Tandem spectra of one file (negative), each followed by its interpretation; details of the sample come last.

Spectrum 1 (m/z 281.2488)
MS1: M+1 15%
[281.248 (1.00)(C18H33O2- precursor) 201.098 (0.15) 194.991 (0.12) 135.826 (0.12) 59.013 (0.64)(C2H3O2-)]
Annotation?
Composition C18H33O2-; not identified further. (p = 0.93). RT = 1212 s Energy setting: 35.
Chance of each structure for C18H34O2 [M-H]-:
- 11E-Hexadecenyl acetate, CCCCC=CCCCCCCCCCCOC(C)=O 0.09
- 7-Hexadecenyl acetate, CCCCCCCCC=CCCCCCCOC(C)=O 0.06
- 9E-hexadecenyl acetate, CCCCCCC=CCCCCCCCCOC(C)=O 0.03
- something else 0.82

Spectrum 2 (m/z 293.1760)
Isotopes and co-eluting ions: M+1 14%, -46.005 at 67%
[236.105 (0.73)(C13H16O4-•) 221.154 (1.00)(C14H21O2-) 220.147 (0.44)(C14H20O2-•) 172.991 (0.15) 135.161 (0.14) 114.968 (0.16) 85.871 (0.18) 83.947 (0.17) 80.066 (0.15)]
Best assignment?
Composition C17H25O4-; not identified further. (p = 1.00). RT = 1212 s Energy setting: 35.

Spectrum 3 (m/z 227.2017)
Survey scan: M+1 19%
[227.201 (0.71)(C14H27O2- precursor) 166.983 (0.21) 148.973 (0.12) 133.862 (0.07) 59.014 (1.00)(C2H3O2-)]
Annotation?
Composition C14H27O2-; not identified further. Likely class: Fatty Acyls. (p = 1.00). RT = 1216 s Energy setting: 35.

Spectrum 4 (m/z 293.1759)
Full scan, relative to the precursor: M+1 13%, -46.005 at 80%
[236.105 (0.73)(C13H16O4-•) 221.154 (1.00)(C14H21O2-) 220.147 (0.66)(C14H20O2-•) 217.187 (0.18) 141.947 (0.16) 139.921 (0.18) 115.123 (0.19) 83.895 (0.17)]
Identity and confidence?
Composition C17H25O4-; not identified further. (p = 1.00). RT = 1222 s Energy setting: 35.

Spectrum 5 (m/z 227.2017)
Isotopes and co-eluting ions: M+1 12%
[227.201 (0.59)(C14H27O2- precursor) 189.147 (0.07) 166.983 (0.24) 148.972 (0.07) 69.059 (0.06) 59.014 (1.00)(C2H3O2-)]
What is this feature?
Composition C14H27O2-; not identified further. Likely class: Fatty Acyls. (p = 1.00). RT = 1225 s Energy setting: 35.

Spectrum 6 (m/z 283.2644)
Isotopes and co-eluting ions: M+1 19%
[283.264 (1.00)(C18H35O2- precursor) 123.033 (0.02) 59.013 (0.02)(C2H3O2-) 55.018 (0.02)(C3H3O-)]
Best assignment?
Composition C18H35O2-; not identified further. (p = 1.00). RT = 1229 s Energy setting: 35.
Chance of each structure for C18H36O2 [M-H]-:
- Palmityl acetate, CCCCCCCCCCCCCCCCOC(C)=O 0.25
- something else 0.75

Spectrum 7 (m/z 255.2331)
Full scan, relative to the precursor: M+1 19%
[255.233 (1.00)(C16H31O2- precursor) 156.990 (0.03) 59.013 (0.71)(C2H3O2-)]
Identity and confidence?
Ion C16H31O2-, likely [M-H]- of C16H32O2; structure open. Likely class: Fatty Acyls. (p = 0.94). RT = 1231 s Energy setting: 35.
Chance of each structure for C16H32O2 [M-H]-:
- Palmitic acid, CCCCCCCCCCCCCCCC(=O)O 0.30
- Tetradecyl acetate, CCCCCCCCCCCCCCOC(C)=O 0.07
- something else 0.63

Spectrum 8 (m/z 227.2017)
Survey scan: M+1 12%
[227.201 (0.81)(C14H27O2- precursor) 175.989 (0.09) 168.889 (0.10) 166.983 (0.29) 166.877 (0.09) 95.878 (0.09) 78.904 (0.10) 59.013 (1.00)(C2H3O2-) 58.047 (0.10)]
What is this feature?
Composition C14H27O2-; not identified further. (p = 0.99). RT = 1231 s Energy setting: 35.

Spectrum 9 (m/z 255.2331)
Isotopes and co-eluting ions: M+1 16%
[255.233 (1.00)(C16H31O2- precursor) 156.991 (0.03) 59.014 (0.56)(C2H3O2-)]
Annotation?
Composition C16H31O2-; not identified further. (p = 0.95). RT = 1237 s Energy setting: 35.
Chance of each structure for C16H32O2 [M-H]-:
- tetradecan-2-yl acetate, CCCCCCCCCCCCC(C)OC(C)=O 0.09
- Tetradecyl acetate, CCCCCCCCCCCCCCOC(C)=O 0.06
- tetradecan-6-yl acetate, CCCCCCCCC(CCCCC)OC(C)=O 0.05
- tetradecan-7-yl acetate, CCCCCCCC(CCCCCC)OC(C)=O 0.05
- something else 0.75

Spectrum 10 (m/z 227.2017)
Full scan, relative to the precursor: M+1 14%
[227.201 (1.00)(C14H27O2- precursor) 166.983 (0.26) 148.972 (0.11) 96.878 (0.10) 59.013 (0.99)(C2H3O2-)]
Annotation?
Composition C14H27O2-; not identified further. Likely class: Fatty Acyls. (p = 1.00). RT = 1238 s Energy setting: 35.

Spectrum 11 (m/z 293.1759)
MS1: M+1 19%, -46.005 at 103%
[236.105 (0.50)(C13H16O4-•) 221.154 (1.00)(C14H21O2-) 220.147 (0.33)(C14H20O2-•) 205.123 (0.14)(C13H17O2-) 185.078 (0.15) 175.052 (0.14) 65.055 (0.13)]
Identity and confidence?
Level 4: C17H25O4-. RT = 1238 s Energy setting: 35.

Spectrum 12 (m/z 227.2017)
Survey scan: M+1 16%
[227.201 (0.65)(C14H27O2- precursor) 191.854 (0.08) 188.022 (0.07) 166.983 (0.14) 151.178 (0.07) 84.105 (0.08) 75.039 (0.07) 71.940 (0.08) 59.014 (1.00)(C2H3O2-)]
What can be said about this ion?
Composition C14H27O2-; not identified further. (p = 1.00). RT = 1243 s Energy setting: 35.

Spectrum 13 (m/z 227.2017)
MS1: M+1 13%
[227.201 (0.85)(C14H27O2- precursor) 166.983 (0.18) 148.972 (0.12) 93.886 (0.10) 59.014 (1.00)(C2H3O2-) 55.087 (0.09)]
Best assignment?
Composition C14H27O2-; not identified further. Likely class: Fatty Acyls. (p = 1.00). RT = 1248 s Energy setting: 35.

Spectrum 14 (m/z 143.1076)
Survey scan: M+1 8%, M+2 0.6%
[143.107 (0.61)(C8H15O2- precursor) 59.013 (1.00)(C2H3O2-)]
What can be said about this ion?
Ion C8H15O2-, likely [M-H]- of C8H16O2; structure open. (p = 0.95). RT = 1255 s Energy setting: 35.
Chance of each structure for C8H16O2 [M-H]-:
- Hexyl acetate, CCCCCCOC(C)=O 0.25
- something else 0.75

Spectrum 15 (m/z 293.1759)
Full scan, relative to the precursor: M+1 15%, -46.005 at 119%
[238.198 (0.16) 236.105 (0.51)(C13H16O4-•) 221.155 (1.00)(C14H21O2-) 220.146 (0.37)(C14H20O2-•) 62.045 (0.14) 61.053 (0.12) 60.070 (0.14)]
Best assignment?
Composition C17H25O4-; not identified further. (p = 1.00). RT = 1258 s Energy setting: 35.

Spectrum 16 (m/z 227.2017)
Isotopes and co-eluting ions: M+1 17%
[227.202 (1.00)(C14H27O2- precursor) 200.939 (0.11) 109.029 (0.09) 94.971 (0.09) 94.924 (0.11) 93.053 (0.10) 73.913 (0.10) 73.025 (0.10) 59.014 (0.86)(C2H3O2-) 57.004 (0.09)]
Best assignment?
Composition C14H27O2-; not identified further. (p = 0.99). RT = 1259 s Energy setting: 35.

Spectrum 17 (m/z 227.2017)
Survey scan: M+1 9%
[227.201 (1.00)(C14H27O2- precursor) 199.902 (0.09) 179.795 (0.09) 167.032 (0.10) 166.983 (0.20) 59.996 (0.11) 59.014 (0.71)(C2H3O2-)]
Which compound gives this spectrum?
Composition C14H27O2-; not identified further. (p = 0.99). RT = 1264 s Energy setting: 35.

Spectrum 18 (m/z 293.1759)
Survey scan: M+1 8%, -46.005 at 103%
[236.105 (0.63)(C13H16O4-•) 232.731 (0.13) 221.154 (1.00)(C14H21O2-) 220.146 (0.44)(C14H20O2-•) 205.123 (0.22)(C13H17O2-) 172.888 (0.14) 159.978 (0.14) 88.908 (0.11)]
Identity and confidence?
The ion is best explained as C17H25O4-. RT = 1269 s Energy setting: 35.

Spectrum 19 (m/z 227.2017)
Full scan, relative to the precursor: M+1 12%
[227.201 (1.00)(C14H27O2- precursor) 222.009 (0.09) 188.067 (0.09) 170.189 (0.09) 166.983 (0.14) 110.932 (0.10) 59.013 (0.74)(C2H3O2-)]
Identity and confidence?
Composition C14H27O2-; not identified further. (p = 1.00). RT = 1270 s Energy setting: 35.

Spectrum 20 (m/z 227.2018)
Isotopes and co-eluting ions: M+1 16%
[227.201 (1.00)(C14H27O2- precursor) 211.910 (0.08) 208.802 (0.09) 166.983 (0.11) 157.890 (0.08) 59.014 (0.65)(C2H3O2-)]
Which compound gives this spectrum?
Composition C14H27O2-; not identified further. (p = 1.00). RT = 1275 s Energy setting: 35.

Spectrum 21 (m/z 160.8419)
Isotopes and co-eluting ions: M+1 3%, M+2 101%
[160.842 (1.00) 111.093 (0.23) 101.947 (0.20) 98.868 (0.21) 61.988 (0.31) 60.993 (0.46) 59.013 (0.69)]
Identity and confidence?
Not annotated. RT = 1282 s Energy setting: 35.

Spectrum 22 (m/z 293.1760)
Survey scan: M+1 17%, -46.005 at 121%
[293.177 (0.18)(C17H25O4- precursor) 236.105 (0.58)(C13H16O4-•) 221.154 (1.00)(C14H21O2-) 220.146 (0.64)(C14H20O2-•) 150.009 (0.17) 149.990 (0.17) 149.930 (0.16) 131.173 (0.16) 90.019 (0.16) 72.088 (0.14)]
Identity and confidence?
Composition C17H25O4-; not identified further. (p = 1.00). RT = 1283 s Energy setting: 35.

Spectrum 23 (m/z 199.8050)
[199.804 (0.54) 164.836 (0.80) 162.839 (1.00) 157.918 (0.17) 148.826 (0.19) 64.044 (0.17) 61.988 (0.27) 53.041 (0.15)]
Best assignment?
No annotation. RT = 1284 s Energy setting: 35.

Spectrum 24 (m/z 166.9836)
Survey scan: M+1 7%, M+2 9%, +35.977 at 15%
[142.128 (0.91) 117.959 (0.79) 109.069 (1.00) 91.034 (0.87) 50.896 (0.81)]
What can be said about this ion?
Not annotated. RT = 1285 s Energy setting: 35.

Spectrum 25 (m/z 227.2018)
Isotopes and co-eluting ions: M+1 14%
[227.201 (1.00)(C14H27O2- precursor) 166.984 (0.17) 164.959 (0.11) 157.081 (0.11) 70.063 (0.10) 59.013 (0.68)(C2H3O2-)]
Annotation?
Composition C14H27O2-; not identified further. (p = 1.00). RT = 1286 s Energy setting: 35.

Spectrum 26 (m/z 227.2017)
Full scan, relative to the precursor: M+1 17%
[227.201 (1.00)(C14H27O2- precursor) 219.808 (0.11) 173.909 (0.09) 166.983 (0.19) 74.102 (0.11) 59.014 (0.73)(C2H3O2-)]
Annotation?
Composition C14H27O2-; not identified further. (p = 1.00). RT = 1291 s Energy setting: 35.

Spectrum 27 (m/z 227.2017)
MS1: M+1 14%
[227.201 (1.00)(C14H27O2- precursor) 148.026 (0.10) 88.909 (0.08) 65.989 (0.09) 59.014 (0.66)(C2H3O2-)]
Annotation?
Composition C14H27O2-; not identified further. (p = 1.00). RT = 1296 s Energy setting: 35.

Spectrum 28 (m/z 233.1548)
[233.155 (1.00)(C15H21O2- precursor) 214.161 (0.10) 172.957 (0.13) 154.947 (0.39) 94.925 (0.14) 59.014 (0.93)(C2H3O2-)]
What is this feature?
Composition C15H21O2-; not identified further. (p = 0.95). RT = 1297 s Energy setting: 35.

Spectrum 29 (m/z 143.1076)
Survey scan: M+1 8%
[143.107 (0.45)(C8H15O2- precursor) 59.014 (1.00)(C2H3O2-)]
Which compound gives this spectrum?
Ion C8H15O2-, likely [M-H]- of C8H16O2; structure open. (p = 0.92). RT = 1299 s Energy setting: 35.
Chance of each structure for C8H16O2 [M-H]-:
- Hexyl acetate, CCCCCCOC(C)=O 0.25
- something else 0.75

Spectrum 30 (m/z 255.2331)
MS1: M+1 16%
[255.233 (1.00)(C16H31O2- precursor) 207.928 (0.02) 71.911 (0.02) 67.036 (0.02) 66.923 (0.02) 62.030 (0.02) 59.014 (0.42)(C2H3O2-)]
Which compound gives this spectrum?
Composition C16H31O2-; not identified further. (p = 0.95). RT = 1301 s Energy setting: 35.
Chance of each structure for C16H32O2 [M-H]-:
- tetradecan-2-yl acetate, CCCCCCCCCCCCC(C)OC(C)=O 0.09
- tetradecan-6-yl acetate, CCCCCCCCC(CCCCC)OC(C)=O 0.06
- tetradecan-7-yl acetate, CCCCCCCC(CCCCCC)OC(C)=O 0.06
- something else 0.79

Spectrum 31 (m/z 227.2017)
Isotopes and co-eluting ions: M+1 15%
[227.201 (1.00)(C14H27O2- precursor) 88.914 (0.10) 65.925 (0.12) 62.958 (0.11) 59.014 (0.71)(C2H3O2-)]
What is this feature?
Composition C14H27O2-; not identified further. (p = 1.00). RT = 1302 s Energy setting: 35.

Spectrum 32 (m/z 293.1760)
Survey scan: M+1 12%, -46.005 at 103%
[293.179 (0.19) 236.105 (0.82)(C13H16O4-•) 227.274 (0.19) 221.155 (1.00)(C14H21O2-) 220.146 (0.65)(C14H20O2-•) 101.047 (0.15) 96.959 (0.16) 71.013 (0.18)(C3H3O2-)]
What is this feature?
Composition C17H25O4-; not identified further. (p = 1.00). RT = 1304 s Energy setting: 35.

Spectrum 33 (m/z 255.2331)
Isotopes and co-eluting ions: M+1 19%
[255.233 (1.00)(C16H31O2- precursor) 251.972 (0.02) 212.112 (0.02) 190.812 (0.02) 88.004 (0.02) 85.028 (0.02)(C4H5O2-) 59.013 (0.46)(C2H3O2-)]
Which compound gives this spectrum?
Ion C16H31O2-, likely [M-H]- of C16H32O2; structure open. (p = 0.95). RT = 1307 s Energy setting: 35.
Chance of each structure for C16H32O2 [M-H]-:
- Tetradecyl acetate, CCCCCCCCCCCCCCOC(C)=O 0.14
- tetradecan-7-yl acetate, CCCCCCCC(CCCCCC)OC(C)=O 0.05
- tetradecan-6-yl acetate, CCCCCCCCC(CCCCC)OC(C)=O 0.05
- tetradecan-2-yl acetate, CCCCCCCCCCCCC(C)OC(C)=O 0.05
- something else 0.71

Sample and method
Species: Vibrio cholerae
Mass spectrometer: Thermo Fusion Orbitrap
Study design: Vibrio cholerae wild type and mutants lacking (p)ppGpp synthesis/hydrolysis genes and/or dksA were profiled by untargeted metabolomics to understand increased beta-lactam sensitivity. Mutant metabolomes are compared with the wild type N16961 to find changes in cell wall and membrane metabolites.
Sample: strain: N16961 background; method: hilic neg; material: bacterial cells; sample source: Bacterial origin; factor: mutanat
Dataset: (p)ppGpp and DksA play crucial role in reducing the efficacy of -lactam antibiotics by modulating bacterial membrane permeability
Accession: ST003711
